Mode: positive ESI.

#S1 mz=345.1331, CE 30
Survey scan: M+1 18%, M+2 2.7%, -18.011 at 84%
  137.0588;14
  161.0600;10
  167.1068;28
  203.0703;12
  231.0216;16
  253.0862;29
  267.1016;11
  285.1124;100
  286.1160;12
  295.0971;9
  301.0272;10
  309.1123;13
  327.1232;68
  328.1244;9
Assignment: Ion formula C19H21O6+; adduct and structure open. Elutes at 3.0 min.
Peak assignments: 137.0588 = C8H9O2+; 161.0600 = C10H9O2+; 167.1068 = C10H15O2+; 203.0703 = C12H11O3+; 253.0862 = C16H13O3+ (C3H8O3 lost); 267.1016 = C17H15O3+ (C2H6O3 lost); 285.1124 = C17H17O4+ (C2H4O2 lost); 295.0971 = C18H15O4+ (CH6O2 lost); 309.1123 = C19H17O4+ (2 H2O lost); 327.1232 = C19H19O5+ (H2O lost)

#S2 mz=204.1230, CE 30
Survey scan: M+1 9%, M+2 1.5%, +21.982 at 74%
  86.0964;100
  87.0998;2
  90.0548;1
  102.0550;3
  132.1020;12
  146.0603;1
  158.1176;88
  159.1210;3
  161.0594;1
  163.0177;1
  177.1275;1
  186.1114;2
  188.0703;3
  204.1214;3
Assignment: Ion formula C9H18NO4+; adduct and structure open. Class: Carboxylic acids and derivatives. Elutes at 2.9 min.
Peak assignments: 86.0964 = C5H12N+; 132.1020 = C6H14NO2+ (C3H4O2 lost); 158.1176 = C8H16NO2+ (CH2O2 lost); 204.1214 = C9H18NO4+ (precursor)

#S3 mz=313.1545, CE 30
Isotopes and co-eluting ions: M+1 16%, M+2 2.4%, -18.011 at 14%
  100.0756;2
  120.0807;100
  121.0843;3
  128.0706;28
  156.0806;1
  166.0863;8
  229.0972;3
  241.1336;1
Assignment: Phe-Phe, NC(Cc1ccccc1)C(=O)NC(Cc1ccccc1)C(=O)O or a close isomer (C18H20N2O3, [M+H]+). Class: Carboxylic acids and derivatives. Elutes at 2.8 min.
Ranked candidates for C18H20N2O3 [M+H]+: Phe-Phe, NC(Cc1ccccc1)C(=O)NC(Cc1ccccc1)C(=O)O 0.92; not listed 0.08
Peak assignments: 120.0807 = C8H10N+; 128.0706 = C6H10NO2+; 166.0863 = C9H12NO2+

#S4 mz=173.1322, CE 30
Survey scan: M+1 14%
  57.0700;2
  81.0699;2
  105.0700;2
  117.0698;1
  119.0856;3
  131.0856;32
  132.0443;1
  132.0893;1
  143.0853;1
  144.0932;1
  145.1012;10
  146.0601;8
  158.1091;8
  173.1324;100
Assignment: Ion formula C13H17+; adduct and structure open. Elutes at 3.0 min.
Peak assignments: 57.0700 = C4H9+; 81.0699 = C6H9+ (C7H8 lost); 105.0700 = C8H9+ (C5H8 lost); 117.0698 = C9H9+ (C4H8 lost); 119.0856 = C9H11+ (C4H6 lost); 131.0856 = C10H11+ (C3H6 lost); 143.0853 = C11H11+ (C2H6 lost); 145.1012 = C11H13+ (C2H4 lost); 158.1091 = C12H14+•; 173.1324 = C13H17+ (precursor)

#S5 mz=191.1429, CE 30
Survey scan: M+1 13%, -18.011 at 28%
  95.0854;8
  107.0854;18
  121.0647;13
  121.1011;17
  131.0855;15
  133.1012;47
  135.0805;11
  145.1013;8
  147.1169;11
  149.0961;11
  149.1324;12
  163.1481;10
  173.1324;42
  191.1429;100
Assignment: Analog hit: Dihydrojasmonic Acid | CCCCCC1C(=O)CCC1CC(=O)O | [M+H-2H2O]+ | delta +14.0157 | +CH2. Ion formula C13H19O+. Most simply one more CH2 (methylated form or homolog), position undetermined. The scaffold is a hypothesis. Elutes at 3.0 min.
Peak assignments: 95.0854 = C7H11+ (C6H8O lost); 107.0854 = C8H11+ (C5H8O lost); 121.0647 = C8H9O+ (C5H10 lost); 121.1011 = C9H13+ (C4H6O lost); 131.0855 = C10H11+ (C3H8O lost); 133.1012 = C10H13+ (C3H6O lost); 135.0805 = C9H11O+ (C4H8 lost); 145.1013 = C11H13+ (C2H6O lost); 147.1169 = C11H15+ (C2H4O lost); 149.0961 = C10H13O+ (C3H6 lost); 149.1324 = C11H17+ (C2H2O lost); 163.1481 = C12H19+ (CO lost); 173.1324 = C13H17+ (H2O lost); 191.1429 = C13H19O+ (precursor)

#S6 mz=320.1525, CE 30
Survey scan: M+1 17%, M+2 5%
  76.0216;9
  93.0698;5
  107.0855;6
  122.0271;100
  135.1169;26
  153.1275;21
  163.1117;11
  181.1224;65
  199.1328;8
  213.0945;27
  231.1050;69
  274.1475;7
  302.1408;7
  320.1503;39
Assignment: Ion C14H26NO5S+, likely [M+H]+ of C14H25NO5S; structure open. Class: Carboxylic acids and derivatives. Elutes at 3.0 min.
Ranked candidates for C14H25NO5S [M+H]+: NC(CSC(CC=O)CCCCCCCC(=O)O)C(=O)O (in silico) 0.08; NC(CSCCC(=O)CCCCCCCC(=O)O)C(=O)O (in silico) 0.05; not listed 0.87
Peak assignments: 76.0216 = C2H6NS+; 93.0698 = C7H9+; 107.0855 = C8H11+; 122.0271 = C3H8NO2S+; 135.1169 = C10H15+; 153.1275 = C10H17O+; 163.1117 = C11H15O+; 181.1224 = C11H17O2+; 199.1328 = C11H19O3+; 213.0945 = C11H17O2S+; 231.1050 = C11H19O3S+ (C3H7NO2 lost); 274.1475 = C13H24NO3S+ (CH2O2 lost); 320.1503 = C14H26NO5S+ (precursor)

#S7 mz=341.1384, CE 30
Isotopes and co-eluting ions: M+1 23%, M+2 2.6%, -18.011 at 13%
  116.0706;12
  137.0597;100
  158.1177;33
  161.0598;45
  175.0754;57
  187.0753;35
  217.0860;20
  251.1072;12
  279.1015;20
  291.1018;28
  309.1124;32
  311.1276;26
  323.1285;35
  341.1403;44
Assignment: Ion formula C20H21O5+; adduct and structure open. Elutes at 2.9 min.
Peak assignments: 137.0597 = C8H9O2+; 161.0598 = C10H9O2+; 175.0754 = C11H11O2+; 187.0753 = C12H11O2+; 217.0860 = C13H13O3+; 251.1072 = C17H15O2+ (C3H6O3 lost); 279.1015 = C18H15O3+ (C2H6O2 lost); 291.1018 = C19H15O3+ (CH6O2 lost); 309.1124 = C19H17O4+ (CH4O lost); 311.1276 = C19H19O4+ (CH2O lost); 323.1285 = C20H19O4+ (H2O lost); 341.1403 = C20H21O5+ (precursor)

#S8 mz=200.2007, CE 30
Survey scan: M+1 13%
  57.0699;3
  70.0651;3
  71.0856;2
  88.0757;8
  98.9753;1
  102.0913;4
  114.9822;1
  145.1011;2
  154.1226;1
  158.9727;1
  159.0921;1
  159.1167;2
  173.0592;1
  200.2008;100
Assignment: Ion C12H26NO+, likely [M+H]+ of C12H25NO; structure open. Elutes at 3.0 min.
Ranked candidates for C12H25NO [M+H]+: 4-octylmorpholine, CCCCCCCCN1CCOCC1 0.39; 4-(5-methylheptyl)morpholine, CCC(C)CCCCN1CCOCC1 0.06; 4-(6-methylheptyl)morpholine, CC(C)CCCCCN1CCOCC1 0.04; not listed 0.51
Peak assignments: 57.0699 = C4H9+; 70.0651 = C4H8N+; 71.0856 = C5H11+; 88.0757 = C4H10NO+; 102.0913 = C5H12NO+ (C7H14 lost); 200.2008 = C12H26NO+ (precursor)

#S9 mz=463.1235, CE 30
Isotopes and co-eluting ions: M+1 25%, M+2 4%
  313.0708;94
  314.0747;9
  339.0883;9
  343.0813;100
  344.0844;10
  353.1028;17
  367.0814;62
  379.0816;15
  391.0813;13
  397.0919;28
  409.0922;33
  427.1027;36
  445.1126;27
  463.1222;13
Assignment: Ion formula C22H23O11+; adduct and structure open. Class: Flavonoids. Elutes at 3.0 min.
Peak assignments: 313.0708 = C17H13O6+; 343.0813 = C18H15O7+; 353.1028 = C20H17O6+; 367.0814 = C20H15O7+ (C2H8O4 lost); 379.0816 = C21H15O7+ (CH8O4 lost); 391.0813 = C22H15O7+ (H8O4 lost); 397.0919 = C21H17O8+ (CH6O3 lost); 409.0922 = C22H17O8+ (3 H2O lost); 427.1027 = C22H19O9+ (2 H2O lost); 445.1126 = C22H21O10+ (H2O lost); 463.1222 = C22H23O11+ (precursor)

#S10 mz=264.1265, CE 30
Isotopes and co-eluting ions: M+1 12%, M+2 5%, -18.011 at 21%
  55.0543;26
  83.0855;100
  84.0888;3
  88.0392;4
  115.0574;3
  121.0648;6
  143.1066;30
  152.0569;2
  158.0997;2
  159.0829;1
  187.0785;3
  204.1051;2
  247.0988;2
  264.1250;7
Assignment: Ion formula C11H22NO4S+; adduct and structure open. Class: Carboxylic acids and derivatives. Elutes at 2.9 min.
Peak assignments: 55.0543 = C4H7+; 83.0855 = C6H11+; 88.0392 = C3H6NO2+; 121.0648 = C8H9O+; 143.1066 = C8H15O2+; 264.1250 = C11H22NO4S+ (precursor)

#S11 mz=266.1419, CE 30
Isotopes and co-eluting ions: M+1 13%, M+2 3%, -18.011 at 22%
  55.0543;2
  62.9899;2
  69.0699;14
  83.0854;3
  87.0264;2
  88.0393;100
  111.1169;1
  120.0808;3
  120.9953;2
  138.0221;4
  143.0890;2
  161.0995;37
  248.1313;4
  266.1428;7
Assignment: Ion C11H24NO4S+, likely [M+H]+ of C11H23NO4S; structure open. Class: Carboxylic acids and derivatives. Elutes at 3.0 min.
Peak assignments: 69.0699 = C5H9+; 88.0393 = C3H6NO2+; 138.0221 = C3H8NO3S+; 161.0995 = C8H17OS+; 248.1313 = C11H22NO3S+ (H2O lost); 266.1428 = C11H24NO4S+ (precursor)

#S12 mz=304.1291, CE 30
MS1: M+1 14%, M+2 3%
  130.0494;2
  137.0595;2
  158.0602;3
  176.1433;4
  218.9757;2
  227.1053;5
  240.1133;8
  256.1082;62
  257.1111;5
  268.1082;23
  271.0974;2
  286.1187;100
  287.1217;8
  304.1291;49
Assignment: Tentative composition C15H18N3O4+. Elutes at 2.9 min.
Peak assignments: 176.1433 = C12H18N+; 240.1133 = C14H14N3O+ (CH2O2 + H2O lost); 256.1082 = C14H14N3O2+ (CH4O2 lost); 268.1082 = C15H14N3O2+ (2 H2O lost); 286.1187 = C15H16N3O3+ (H2O lost); 304.1291 = C15H18N3O4+ (precursor)

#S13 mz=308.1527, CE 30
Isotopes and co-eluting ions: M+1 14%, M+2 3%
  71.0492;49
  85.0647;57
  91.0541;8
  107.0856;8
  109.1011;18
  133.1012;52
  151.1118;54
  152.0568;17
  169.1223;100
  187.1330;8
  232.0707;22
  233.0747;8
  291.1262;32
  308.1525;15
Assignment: Ion formula C13H26NO5S+; adduct and structure open. Elutes at 2.8 min.
Peak assignments: 71.0492 = C4H7O+; 85.0647 = C5H9O+; 91.0541 = C7H7+; 107.0856 = C8H11+; 109.1011 = C8H13+; 133.1012 = C10H13+; 151.1118 = C10H15O+; 169.1223 = C10H17O2+; 187.1330 = C10H19O3+; 291.1262 = C13H23O5S+ (NH3 lost); 308.1525 = C13H26NO5S+ (precursor)

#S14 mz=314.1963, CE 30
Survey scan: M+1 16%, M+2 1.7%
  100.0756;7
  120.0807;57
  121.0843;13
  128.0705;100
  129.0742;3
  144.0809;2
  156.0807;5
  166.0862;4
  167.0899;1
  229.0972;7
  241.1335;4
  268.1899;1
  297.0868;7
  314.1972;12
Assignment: Level 4: C16H27NO5 | [M+H]+. Elutes at 2.8 min.
Peak assignments: 100.0756 = C5H10NO+; 120.0807 = C8H10N+; 128.0705 = C6H10NO2+; 156.0807 = C11H10N+; 166.0862 = C9H12NO2+; 314.1972 = C16H28NO5+ (precursor)

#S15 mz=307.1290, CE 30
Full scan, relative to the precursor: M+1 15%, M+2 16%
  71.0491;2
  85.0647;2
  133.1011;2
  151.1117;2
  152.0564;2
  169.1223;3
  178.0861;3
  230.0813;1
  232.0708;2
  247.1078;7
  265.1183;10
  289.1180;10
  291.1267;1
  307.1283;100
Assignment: Tentative composition C15H19N2O5+. Elutes at 2.8 min.
Peak assignments: 71.0491 = C4H7O+; 85.0647 = C5H9O+; 133.1011 = C10H13+; 151.1117 = C10H15O+; 178.0861 = C10H12NO2+; 230.0813 = C13H12NO3+ (C2H7NO2 lost); 247.1078 = C13H15N2O3+ (C2H4O2 lost); 265.1183 = C13H17N2O4+ (C2H2O lost); 289.1180 = C15H17N2O4+ (H2O lost); 307.1283 = C15H19N2O5+ (precursor)

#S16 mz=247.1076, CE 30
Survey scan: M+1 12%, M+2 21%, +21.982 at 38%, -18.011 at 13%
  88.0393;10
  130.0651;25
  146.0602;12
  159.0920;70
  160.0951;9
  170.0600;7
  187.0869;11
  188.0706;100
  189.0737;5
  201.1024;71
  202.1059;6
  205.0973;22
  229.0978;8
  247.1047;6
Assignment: Level 2: N-Acetyltryptophan | C13H14N2O3 | [M+H]+ | CC(=O)NC(Cc1c[nH]c2ccccc12)C(=O)O Stereochemistry is not determined. Class: Organic acids and derivatives / Carboxylic acids and derivatives. Elutes at 3.0 min.
Peak assignments: 88.0393 = C3H6NO2+; 130.0651 = C9H8N+ indolylmethyl (quinolinium); 146.0602 = C9H8NO+; 159.0920 = C10H11N2+ tryptophan immonium; 170.0600 = C11H8NO+ (C2H7NO2 lost); 187.0869 = C11H11N2O+ (C2H4O2 lost); 188.0706 = C11H10NO2+ (C2H5NO lost); 201.1024 = C12H13N2O+ (CH2O2 lost); 205.0973 = C11H13N2O2+ (C2H2O lost); 229.0978 = C13H13N2O2+ (H2O lost)

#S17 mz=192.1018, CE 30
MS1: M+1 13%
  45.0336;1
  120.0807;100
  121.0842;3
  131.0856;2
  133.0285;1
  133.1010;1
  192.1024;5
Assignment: Tentative composition C11H14NO2+. Possibly formed in the source. Elutes at 2.9 min.
Peak assignments: 120.0807 = C8H10N+ (C3H4O2 lost); 192.1024 = C11H14NO2+ (precursor)

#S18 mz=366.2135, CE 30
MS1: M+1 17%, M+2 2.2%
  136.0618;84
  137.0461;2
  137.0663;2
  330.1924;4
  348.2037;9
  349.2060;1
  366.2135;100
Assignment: Tentative composition C17H28N5O4+. Elutes at 3.0 min.
Peak assignments: 136.0618 = C5H6N5+; 330.1924 = C17H24N5O2+ (2 H2O lost); 348.2037 = C17H26N5O3+ (H2O lost); 366.2135 = C17H28N5O4+ (precursor)

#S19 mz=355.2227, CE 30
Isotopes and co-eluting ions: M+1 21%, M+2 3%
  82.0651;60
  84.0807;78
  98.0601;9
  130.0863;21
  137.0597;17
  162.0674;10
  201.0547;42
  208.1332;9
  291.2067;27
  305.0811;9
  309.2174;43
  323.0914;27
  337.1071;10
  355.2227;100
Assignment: Tentative composition C18H31N2O5+. Elutes at 2.9 min.
Peak assignments: 82.0651 = C5H8N+; 84.0807 = C5H10N+; 98.0601 = C5H8NO+; 130.0863 = C6H12NO2+; 137.0597 = C8H9O2+; 162.0674 = C10H10O2+•; 208.1332 = C12H18NO2+; 291.2067 = C17H27N2O2+ (CH2O2 + H2O lost); 309.2174 = C17H29N2O3+ (CH2O2 lost); 355.2227 = C18H31N2O5+ (precursor)

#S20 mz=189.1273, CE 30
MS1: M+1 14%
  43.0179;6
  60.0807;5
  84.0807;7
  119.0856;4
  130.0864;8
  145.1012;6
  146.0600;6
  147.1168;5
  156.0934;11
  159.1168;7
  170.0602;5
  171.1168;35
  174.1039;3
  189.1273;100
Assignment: Level 4: C13H17O+. Elutes at 2.9 min.
Peak assignments: 43.0179 = C2H3O+; 119.0856 = C9H11+ (C4H6O lost); 145.1012 = C11H13+ (C2H4O lost); 147.1168 = C11H15+ (C2H2O lost); 156.0934 = C12H12+•; 159.1168 = C12H15+ (CH2O lost); 171.1168 = C13H15+ (H2O lost); 189.1273 = C13H17O+ (precursor)

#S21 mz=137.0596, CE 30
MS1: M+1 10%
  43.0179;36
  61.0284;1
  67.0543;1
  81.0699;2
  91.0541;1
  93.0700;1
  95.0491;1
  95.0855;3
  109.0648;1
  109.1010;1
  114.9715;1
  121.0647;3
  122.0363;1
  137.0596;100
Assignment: Ion formula C8H9O2+; adduct and structure open. Elutes at 2.9 min.
Peak assignments: 43.0179 = C2H3O+ (C6H6O lost); 81.0699 = C6H9+ (C2O2 lost); 137.0596 = C8H9O2+ (precursor)

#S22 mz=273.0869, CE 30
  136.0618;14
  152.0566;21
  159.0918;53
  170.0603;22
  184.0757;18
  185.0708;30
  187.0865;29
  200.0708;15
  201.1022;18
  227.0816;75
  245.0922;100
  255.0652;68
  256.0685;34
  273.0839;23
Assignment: Ion formula C14H13N2O4+; adduct and structure open. Elutes at 3.0 min.
Peak assignments: 159.0918 = C10H11N2+; 170.0603 = C11H8NO+; 184.0757 = C12H10NO+ (C2H3NO3 lost); 185.0708 = C11H9N2O+ (C3H4O3 lost); 187.0865 = C11H11N2O+ (C3H2O3 lost); 200.0708 = C12H10NO2+ (C2H3NO2 lost); 201.1022 = C12H13N2O+ (C2O3 lost); 227.0816 = C13H11N2O2+ (CH2O2 lost); 245.0922 = C13H13N2O3+ (CO lost); 273.0839 = C14H13N2O4+ (precursor)

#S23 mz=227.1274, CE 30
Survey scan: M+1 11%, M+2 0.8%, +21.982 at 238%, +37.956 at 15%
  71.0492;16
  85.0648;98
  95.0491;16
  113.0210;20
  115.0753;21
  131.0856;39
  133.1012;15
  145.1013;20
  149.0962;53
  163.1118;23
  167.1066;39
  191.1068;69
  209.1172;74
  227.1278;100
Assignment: Tentative: 12-hydroxyjasmonic acid (C12H18O4, [M+H]+), C(=O)(O)CC1CCC(=O)C1CC=CCCO, or a close isomer. Elutes at 2.8 min.
Peak assignments: 71.0492 = C4H7O+; 85.0648 = C5H9O+; 131.0856 = C10H11+ (C2H8O4 lost); 145.1013 = C11H13+ (CH6O4 lost); 149.0962 = C10H13O+ (C2H6O3 lost); 163.1118 = C11H15O+ (CH2O2 + H2O lost); 167.1066 = C10H15O2+ (C2H4O2 lost); 191.1068 = C12H15O2+ (2 H2O lost); 209.1172 = C12H17O3+ (H2O lost); 227.1278 = C12H19O4+ (precursor)

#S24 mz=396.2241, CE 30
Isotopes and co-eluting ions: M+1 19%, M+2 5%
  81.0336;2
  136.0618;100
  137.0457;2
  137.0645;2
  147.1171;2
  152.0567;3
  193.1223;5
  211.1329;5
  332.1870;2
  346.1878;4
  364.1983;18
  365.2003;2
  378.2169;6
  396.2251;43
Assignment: Formula only (level 4): C18H29N5O5, [M+H]+. Elutes at 3.0 min.
Peak assignments: 136.0618 = C5H6N5+; 193.1223 = C12H17O2+; 211.1329 = C12H19O3+; 346.1878 = C17H24N5O3+ (CH6O2 lost); 364.1983 = C17H26N5O4+ (CH4O lost); 396.2251 = C18H30N5O5+ (precursor)

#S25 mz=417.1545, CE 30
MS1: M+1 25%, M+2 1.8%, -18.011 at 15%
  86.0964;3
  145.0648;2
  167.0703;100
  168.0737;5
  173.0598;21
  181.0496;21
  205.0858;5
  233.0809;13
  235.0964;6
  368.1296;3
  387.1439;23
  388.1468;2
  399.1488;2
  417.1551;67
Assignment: Ion formula C22H25O8+; adduct and structure open. Class: Furanoid lignans. Elutes at 3.0 min.
Ranked candidates for C22H26O9 [M+H-H2O]+: Ciwujiatone, COc1cc(C(=O)C2COC(c3cc(OC)c(O)c(OC)c3)C2CO)cc(OC)c1O 0.34; not listed 0.66
Peak assignments: 167.0703 = C9H11O3+; 173.0598 = C11H9O2+; 181.0496 = C9H9O4+; 205.0858 = C12H13O3+; 233.0809 = C13H13O4+; 235.0964 = C13H15O4+; 387.1439 = C21H23O7+ (CH2O lost); 417.1551 = C22H25O8+ (precursor)

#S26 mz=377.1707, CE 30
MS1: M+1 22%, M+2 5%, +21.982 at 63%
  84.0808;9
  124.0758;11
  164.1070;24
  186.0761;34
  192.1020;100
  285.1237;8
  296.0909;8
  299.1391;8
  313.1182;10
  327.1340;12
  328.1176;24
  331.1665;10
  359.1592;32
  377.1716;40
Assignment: Ion C19H25N2O6+, likely [M+H]+ of C19H24N2O6; structure open. Elutes at 3.0 min.
Peak assignments: 84.0808 = C5H10N+; 124.0758 = C7H10NO+; 164.1070 = C10H14NO+; 186.0761 = C8H12NO4+; 192.1020 = C11H14NO2+; 285.1237 = C16H17N2O3+ (C3H8O3 lost); 296.0909 = C17H14NO4+ (C2H11NO2 lost); 299.1391 = C17H19N2O3+ (C2H6O3 lost); 313.1182 = C17H17N2O4+ (C2H8O2 lost); 327.1340 = C18H19N2O4+ (CH6O2 lost); 328.1176 = C18H18NO5+ (CH7NO lost); 359.1592 = C19H23N2O5+ (H2O lost); 377.1716 = C19H25N2O6+ (precursor)

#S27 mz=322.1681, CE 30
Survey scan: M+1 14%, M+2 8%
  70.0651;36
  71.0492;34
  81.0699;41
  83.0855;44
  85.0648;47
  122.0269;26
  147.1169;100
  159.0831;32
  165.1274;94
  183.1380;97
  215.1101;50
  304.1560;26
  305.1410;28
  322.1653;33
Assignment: Ion C14H28NO5S+, likely [M+H]+ of C14H27NO5S; structure open. Class: Carboxylic acids and derivatives. Elutes at 3.0 min.
Peak assignments: 70.0651 = C4H8N+; 71.0492 = C4H7O+; 81.0699 = C6H9+; 83.0855 = C6H11+; 85.0648 = C5H9O+; 122.0269 = C3H8NO2S+; 147.1169 = C11H15+; 159.0831 = C8H15OS+; 165.1274 = C11H17O+; 183.1380 = C11H19O2+; 215.1101 = C11H19O2S+; 305.1410 = C14H25O5S+ (NH3 lost); 322.1653 = C14H28NO5S+ (precursor)

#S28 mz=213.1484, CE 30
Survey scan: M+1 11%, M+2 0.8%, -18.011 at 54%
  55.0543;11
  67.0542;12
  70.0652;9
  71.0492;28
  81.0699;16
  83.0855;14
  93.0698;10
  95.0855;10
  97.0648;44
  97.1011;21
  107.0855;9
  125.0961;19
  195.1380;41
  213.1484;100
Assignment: Level 4: C12H21O3+. Elutes at 3.0 min.
Peak assignments: 55.0543 = C4H7+; 67.0542 = C5H7+; 71.0492 = C4H7O+; 81.0699 = C6H9+; 83.0855 = C6H11+; 93.0698 = C7H9+; 95.0855 = C7H11+; 97.0648 = C6H9O+; 97.1011 = C7H13+; 107.0855 = C8H11+; 125.0961 = C8H13O+ (C4H8O2 lost); 195.1380 = C12H19O2+ (H2O lost); 213.1484 = C12H21O3+ (precursor)

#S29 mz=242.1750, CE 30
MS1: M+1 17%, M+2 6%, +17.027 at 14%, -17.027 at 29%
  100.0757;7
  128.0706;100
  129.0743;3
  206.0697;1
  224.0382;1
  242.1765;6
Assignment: Ion C13H24NO3+, likely [M+H]+ of C13H23NO3; structure open. Class: Carboxylic acids and derivatives. Elutes at 2.8 min.
Peak assignments: 100.0757 = C5H10NO+; 128.0706 = C6H10NO2+; 242.1765 = C13H24NO3+ (precursor)

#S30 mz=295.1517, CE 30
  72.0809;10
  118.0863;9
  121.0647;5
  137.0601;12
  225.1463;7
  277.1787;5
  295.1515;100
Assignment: Ion formula C14H24NaO5+; adduct and structure open. Another ion of the same compound would help confirm this. Elutes at 3.0 min.
Peak assignments: 121.0647 = C8H9O+; 137.0601 = C8H9O2+; 225.1463 = C11H22NaO3+ (C3H2O2 lost); 295.1515 = C14H24NaO5+ (precursor)

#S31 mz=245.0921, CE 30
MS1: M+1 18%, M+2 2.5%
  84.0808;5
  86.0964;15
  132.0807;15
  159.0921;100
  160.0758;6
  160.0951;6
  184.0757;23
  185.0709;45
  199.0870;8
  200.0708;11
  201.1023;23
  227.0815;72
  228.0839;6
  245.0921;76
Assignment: Ion formula C13H13N2O3+; adduct and structure open. Possibly formed in the source. Elutes at 2.9 min.
Peak assignments: 132.0807 = C9H10N+; 159.0921 = C10H11N2+ (C3H2O3 lost); 160.0758 = C10H10NO+ (C3H3NO2 lost); 184.0757 = C12H10NO+ (CH3NO2 lost); 185.0709 = C11H9N2O+ (C2H4O2 lost); 199.0870 = C12H11N2O+ (CH2O2 lost); 200.0708 = C12H10NO2+ (CH3NO lost); 201.1023 = C12H13N2O+ (CO2 lost); 227.0815 = C13H11N2O2+ (H2O lost); 245.0921 = C13H13N2O3+ (precursor)

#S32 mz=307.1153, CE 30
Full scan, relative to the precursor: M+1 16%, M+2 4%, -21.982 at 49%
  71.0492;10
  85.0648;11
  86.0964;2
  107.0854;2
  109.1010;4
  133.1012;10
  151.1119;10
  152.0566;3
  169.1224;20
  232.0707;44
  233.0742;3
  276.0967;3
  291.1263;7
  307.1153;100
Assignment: Ion C14H20NaO6+, likely [M+Na]+ of C14H20O6; structure open. Elutes at 2.8 min.
Ranked candidates for C14H20O6 [M+Na]+: COc1cc(C=CCO)cc(OC)c1OC(CO)CO 0.47; not listed 0.53
Peak assignments: 71.0492 = C4H7O+; 85.0648 = C5H9O+; 107.0854 = C8H11+; 109.1010 = C8H13+; 133.1012 = C10H13+; 151.1119 = C10H15O+; 169.1224 = C10H17O2+; 232.0707 = C11H13NaO4+•; 307.1153 = C14H20NaO6+ (precursor)

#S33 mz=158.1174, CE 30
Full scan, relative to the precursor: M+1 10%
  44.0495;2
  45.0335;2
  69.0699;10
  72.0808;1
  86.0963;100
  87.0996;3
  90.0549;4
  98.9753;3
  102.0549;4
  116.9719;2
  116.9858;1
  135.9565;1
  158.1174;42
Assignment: Ion formula C8H16NO2+; adduct and structure open. Possibly formed in the source. Elutes at 2.8 min.
Peak assignments: 69.0699 = C5H9+ (C3H7NO2 lost); 86.0963 = C5H12N+ (C3H4O2 lost); 158.1174 = C8H16NO2+ (precursor)

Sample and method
Organism or sample type: Medicago sativa (alfalfa silage)
Instrument: Thermo Orbitrap Exploris 120
Treatment: no inoculation (water spray control)
Material: alfalfa silage
Method: positive mode
Run details: sample source: CK Silage; factor: No inoculation; chromatography: Reversed phase; Phenomenex Kinetex HILIC (50 x 2.1 mm, 2.6 μm)
Title: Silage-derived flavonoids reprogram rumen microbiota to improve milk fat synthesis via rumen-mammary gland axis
